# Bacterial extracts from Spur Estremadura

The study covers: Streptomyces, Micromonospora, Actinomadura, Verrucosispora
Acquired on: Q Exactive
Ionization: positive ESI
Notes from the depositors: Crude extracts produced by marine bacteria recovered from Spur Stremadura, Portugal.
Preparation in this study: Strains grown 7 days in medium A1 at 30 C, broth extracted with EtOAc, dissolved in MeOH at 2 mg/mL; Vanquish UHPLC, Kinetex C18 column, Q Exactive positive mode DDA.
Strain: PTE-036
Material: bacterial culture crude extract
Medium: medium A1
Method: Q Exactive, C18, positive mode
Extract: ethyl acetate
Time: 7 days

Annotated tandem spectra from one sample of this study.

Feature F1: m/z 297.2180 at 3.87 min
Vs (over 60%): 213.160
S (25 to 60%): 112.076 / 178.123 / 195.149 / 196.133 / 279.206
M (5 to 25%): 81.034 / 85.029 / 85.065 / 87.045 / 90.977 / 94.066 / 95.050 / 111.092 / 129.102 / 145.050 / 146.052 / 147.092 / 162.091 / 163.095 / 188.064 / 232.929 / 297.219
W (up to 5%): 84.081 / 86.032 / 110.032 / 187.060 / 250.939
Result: Ion formula C16H29N2O3+; adduct and structure open.
Peaks:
  81.034 C5H5O+
  84.081 C5H10N+
  85.029 C4H5O2+
  85.065 C5H9O+
  87.045 C4H7O2+
  94.066 C6H8N+
  95.050 C6H7O+
  111.092 C6H11N2+
  112.076 C6H10NO+
  129.102 C6H13N2O+
  147.092 C9H11N2+
  162.091 C10H12NO+
  178.123 C11H16NO+
  195.149 C11H19N2O+
  196.133 C11H18NO2+
  213.160 C11H21N2O2+ loss of C5H8O
  279.206 C16H27N2O2+ loss of H2O
  297.219 precursor

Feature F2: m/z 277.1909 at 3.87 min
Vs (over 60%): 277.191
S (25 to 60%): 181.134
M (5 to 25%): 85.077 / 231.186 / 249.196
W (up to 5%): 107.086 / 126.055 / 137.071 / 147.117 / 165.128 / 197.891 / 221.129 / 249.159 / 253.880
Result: Ion formula C16H25N2O2+; adduct and structure open.
Peaks:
  85.077 C4H9N2+
  181.134 C10H17N2O+ loss of C6H8O
  221.129 C12H17N2O2+ loss of C4H8
  231.186 C15H23N2+ loss of CH2O2
  249.196 C15H25N2O+ loss of CO
  277.191 precursor

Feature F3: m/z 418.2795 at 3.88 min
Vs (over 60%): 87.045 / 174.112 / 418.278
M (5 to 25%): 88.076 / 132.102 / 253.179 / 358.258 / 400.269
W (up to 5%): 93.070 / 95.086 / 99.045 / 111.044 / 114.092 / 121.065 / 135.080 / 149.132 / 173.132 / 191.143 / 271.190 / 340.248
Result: Likely formula C21H39NO7 ([M+H]+, ion C21H40NO7+).
Peaks:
  87.045 C4H7O2+
  88.076 C4H10NO+
  132.102 C6H14NO2+
  174.112 C8H16NO3+
  253.179 C15H25O3+
  271.190 C15H27O4+
  358.258 C19H36NO5+ loss of C2H4O2
  400.269 C21H38NO6+ loss of H2O
  418.278 precursor

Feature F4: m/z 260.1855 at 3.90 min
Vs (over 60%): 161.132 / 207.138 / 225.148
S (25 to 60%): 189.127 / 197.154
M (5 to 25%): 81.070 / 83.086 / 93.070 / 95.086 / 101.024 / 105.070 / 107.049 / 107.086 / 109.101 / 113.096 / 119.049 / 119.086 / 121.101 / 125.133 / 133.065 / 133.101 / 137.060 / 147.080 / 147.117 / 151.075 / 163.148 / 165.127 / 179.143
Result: Level 3: related to the [M+CH3CN+H]+ ion of a known compound, CCCCCCC(O)CC=CC(=O)O, with +H2O (+18.0106 Da). (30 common, 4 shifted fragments) That gives C13H26NO4+. The formula is firmer than the structure.
Peaks:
  81.070 C6H9+
  93.070 C7H9+
  95.086 C7H11+
  105.070 C8H9+
  107.049 C7H7O+
  107.086 C8H11+
  109.101 C8H13+
  113.096 C7H13O+
  119.086 C9H11+
  121.101 C9H13+
  133.065 C9H9O+
  133.101 C10H13+
  137.060 C8H9O2+
  147.080 C10H11O+
  147.117 C11H15+
  161.132 C12H17+ loss of CH9NO4
  165.127 C11H17O+ loss of C2H9NO3
  179.143 C12H19O+ loss of CH7NO3
  189.127 C13H17O+ loss of H9NO3
  197.154 C12H21O2+ loss of CH5NO2
  207.138 C13H19O2+ loss of 2 H2O + NH3
  225.148 C13H21O3+ loss of H2O + NH3

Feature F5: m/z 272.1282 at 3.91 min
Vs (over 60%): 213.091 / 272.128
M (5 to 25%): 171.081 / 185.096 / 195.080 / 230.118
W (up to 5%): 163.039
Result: Likely formula C16H17NO3 ([M+H]+, ion C16H18NO3+).
Peaks:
  171.081 C12H11O+
  185.096 C13H13O+ loss of C3H5NO2
  195.080 C14H11O+ loss of C2H7NO2
  213.091 C14H13O2+ loss of C2H5NO
  230.118 C14H16NO2+ loss of C2H2O
  272.128 precursor
